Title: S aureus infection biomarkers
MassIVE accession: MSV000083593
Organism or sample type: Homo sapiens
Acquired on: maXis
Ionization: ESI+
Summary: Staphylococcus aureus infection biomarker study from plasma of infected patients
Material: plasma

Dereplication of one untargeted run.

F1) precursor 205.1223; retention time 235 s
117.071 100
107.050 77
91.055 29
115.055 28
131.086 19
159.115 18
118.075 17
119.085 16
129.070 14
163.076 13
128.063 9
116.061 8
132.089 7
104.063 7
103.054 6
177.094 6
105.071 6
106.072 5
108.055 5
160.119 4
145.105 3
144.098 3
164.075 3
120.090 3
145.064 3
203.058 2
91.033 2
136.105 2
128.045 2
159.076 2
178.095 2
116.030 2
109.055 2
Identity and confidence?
Composition C13H17O2+; not identified further. Likely class: Phenylpropanoic acids.

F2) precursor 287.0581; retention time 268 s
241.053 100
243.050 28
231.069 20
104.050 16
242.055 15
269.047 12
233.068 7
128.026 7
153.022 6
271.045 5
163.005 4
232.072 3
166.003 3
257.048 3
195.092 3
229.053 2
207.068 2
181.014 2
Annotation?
The precursor loses H2O (water) to 269.047. [M+H]+, C15H11ClN2O2, Clc1ccc2c(c1)C(c1ccccc1)=NC(O)C(=O)N2, Oxazepam [level 2] A positional isomer or stereoisomer could give the same spectrum.

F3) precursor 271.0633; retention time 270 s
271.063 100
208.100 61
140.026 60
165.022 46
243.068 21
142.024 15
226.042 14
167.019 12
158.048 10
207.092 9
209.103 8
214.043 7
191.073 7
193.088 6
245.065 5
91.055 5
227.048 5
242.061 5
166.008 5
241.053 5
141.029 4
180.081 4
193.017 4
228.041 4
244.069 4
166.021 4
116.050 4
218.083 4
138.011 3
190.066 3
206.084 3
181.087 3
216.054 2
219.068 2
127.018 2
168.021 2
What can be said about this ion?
Ion C15H12ClN2O+, likely [M+H]+ of C15H11ClN2O; structure open.
Structure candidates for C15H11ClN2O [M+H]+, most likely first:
- Nordiazepam, OC1=Nc2ccc(Cl)cc2C(c2ccccc2)=NC1 (30%)
- 7-chloro-5-phenyl-1H-1,4-benzodiazepin-3-ol, OC1=CNc2ccc(Cl)cc2C(c2ccccc2)=N1 (16%)
- 6-chloro-3-phenyl-2H-quinoxaline-1-carbaldehyde, O=CN1CC(c2ccccc2)=Nc2cc(Cl)ccc21 (6%)
- 8-chloro-5-phenyl-1,3-dihydro-1,4-benzodiazepin-2-one, O=C1CN=C(c2ccccc2)c2ccc(Cl)cc2N1 (6%)
- 6-chloro-4-phenyl-1,2-dihydroquinazoline-2-carbaldehyde, O=CC1N=C(c2ccccc2)c2cc(Cl)ccc2N1 (5%)
- none of these (37%)

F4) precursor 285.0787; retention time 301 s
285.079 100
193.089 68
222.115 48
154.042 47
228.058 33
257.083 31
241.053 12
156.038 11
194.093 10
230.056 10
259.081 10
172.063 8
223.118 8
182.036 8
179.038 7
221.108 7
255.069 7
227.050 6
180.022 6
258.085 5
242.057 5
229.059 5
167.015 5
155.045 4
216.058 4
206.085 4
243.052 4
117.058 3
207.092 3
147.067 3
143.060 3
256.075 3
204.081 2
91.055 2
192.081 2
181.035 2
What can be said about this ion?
Ion C16H14ClN2O+, likely [M+H]+ of C16H13ClN2O; structure open. Likely class: Benzodiazepines.

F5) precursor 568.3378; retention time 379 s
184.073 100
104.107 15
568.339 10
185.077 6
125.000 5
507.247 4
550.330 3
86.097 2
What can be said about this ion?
[M+H]+ of LPC 22:6, C30H50NO7P (rule-based lipid annotation).

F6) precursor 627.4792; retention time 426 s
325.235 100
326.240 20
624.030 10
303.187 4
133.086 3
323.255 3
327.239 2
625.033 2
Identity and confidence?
Composition C34H68NaO8+; not identified further.

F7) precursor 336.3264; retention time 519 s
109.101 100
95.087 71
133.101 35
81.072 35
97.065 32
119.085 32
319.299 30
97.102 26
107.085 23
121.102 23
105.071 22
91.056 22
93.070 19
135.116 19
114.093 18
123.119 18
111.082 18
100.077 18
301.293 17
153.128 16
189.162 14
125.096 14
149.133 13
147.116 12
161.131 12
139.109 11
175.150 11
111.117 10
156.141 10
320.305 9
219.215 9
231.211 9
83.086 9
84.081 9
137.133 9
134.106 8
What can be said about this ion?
Fragment formulas: 133.101 C10H13+, 109.101 C8H13+, 97.065 C6H9O+. Ion C22H42NO+, likely [M+H]+ of C22H41NO; structure open.

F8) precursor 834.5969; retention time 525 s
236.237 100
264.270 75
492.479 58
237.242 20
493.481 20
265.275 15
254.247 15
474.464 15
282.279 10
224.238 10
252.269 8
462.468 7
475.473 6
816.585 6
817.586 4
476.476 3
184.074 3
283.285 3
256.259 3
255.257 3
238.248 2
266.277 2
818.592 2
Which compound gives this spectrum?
Ion C44H84NO13+, likely [M+H]+ of C44H83NO13; structure open. Likely class: Sphingolipids.

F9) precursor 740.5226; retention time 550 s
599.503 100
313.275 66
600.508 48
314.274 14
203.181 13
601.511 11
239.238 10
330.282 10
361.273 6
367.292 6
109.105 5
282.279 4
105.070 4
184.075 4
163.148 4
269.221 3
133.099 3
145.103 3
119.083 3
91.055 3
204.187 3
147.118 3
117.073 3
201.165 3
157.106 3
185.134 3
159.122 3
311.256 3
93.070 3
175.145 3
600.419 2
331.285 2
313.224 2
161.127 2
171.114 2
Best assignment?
phosphatidylethanolamine; PE 36:4; C41H74NO8P; [M+H]+.

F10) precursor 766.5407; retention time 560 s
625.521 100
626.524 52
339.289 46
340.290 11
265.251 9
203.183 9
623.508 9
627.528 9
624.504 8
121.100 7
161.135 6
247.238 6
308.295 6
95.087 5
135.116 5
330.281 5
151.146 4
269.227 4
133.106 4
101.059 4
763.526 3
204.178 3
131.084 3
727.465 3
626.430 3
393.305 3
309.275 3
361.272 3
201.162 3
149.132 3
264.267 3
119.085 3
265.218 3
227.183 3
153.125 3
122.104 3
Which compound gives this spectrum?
Fragments: 626.524 C37H73NO4P+, 623.508 C41H67O4+, 339.289 C21H39O3+, 330.281 C22H36NO+, 308.295 C20H38NO+, 135.116 C10H15+. Lipid: PE 38:5 (C43H76NO8P, [M+H]+). Only the total of carbons and double bonds is known.

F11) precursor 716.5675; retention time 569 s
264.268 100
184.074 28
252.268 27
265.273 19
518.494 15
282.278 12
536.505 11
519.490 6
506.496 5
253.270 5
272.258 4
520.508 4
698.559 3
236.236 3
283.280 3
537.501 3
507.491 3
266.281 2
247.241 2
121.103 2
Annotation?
Assigned ions: 518.494 C34H64NO2+, 282.278 C18H36NO+, 264.268 C18H34N+, 252.268 C17H34N+. Ion C40H78NO9+, likely [M+H]+ of C40H77NO9; structure open. Likely class: Sphingolipids.

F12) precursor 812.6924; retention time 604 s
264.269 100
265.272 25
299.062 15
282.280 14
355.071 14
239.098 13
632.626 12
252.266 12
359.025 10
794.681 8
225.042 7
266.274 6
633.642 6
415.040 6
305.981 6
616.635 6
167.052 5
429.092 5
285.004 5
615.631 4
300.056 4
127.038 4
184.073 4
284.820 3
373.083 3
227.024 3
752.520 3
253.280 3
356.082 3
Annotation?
[M+H]+ of HexCer 18:1;O2/24:0, C48H93NO8 (rule-based lipid annotation).

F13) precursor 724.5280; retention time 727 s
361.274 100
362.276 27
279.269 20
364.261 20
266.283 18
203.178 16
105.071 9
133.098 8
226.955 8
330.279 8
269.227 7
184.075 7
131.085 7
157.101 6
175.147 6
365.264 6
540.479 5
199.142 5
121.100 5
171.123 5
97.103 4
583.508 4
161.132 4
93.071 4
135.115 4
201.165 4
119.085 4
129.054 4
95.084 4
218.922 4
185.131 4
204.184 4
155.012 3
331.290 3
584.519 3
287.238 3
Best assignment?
Fragment formulas: 364.261 C18H39NO4P+, 361.274 C23H37O3+, 279.269 C19H35O+. Composition C41H75NO7P+; not identified further. Likely class: Glycerophospholipids.

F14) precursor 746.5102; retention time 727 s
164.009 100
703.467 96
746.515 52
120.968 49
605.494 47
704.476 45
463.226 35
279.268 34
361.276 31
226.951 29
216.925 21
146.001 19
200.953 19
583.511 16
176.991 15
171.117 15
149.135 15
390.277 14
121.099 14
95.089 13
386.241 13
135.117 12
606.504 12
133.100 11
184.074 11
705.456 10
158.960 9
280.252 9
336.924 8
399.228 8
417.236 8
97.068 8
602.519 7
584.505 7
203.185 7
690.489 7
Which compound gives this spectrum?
Composition C41H74NNaO7P+; not identified further. Likely class: Glycerophospholipids. Another ion of the same compound would help confirm this.
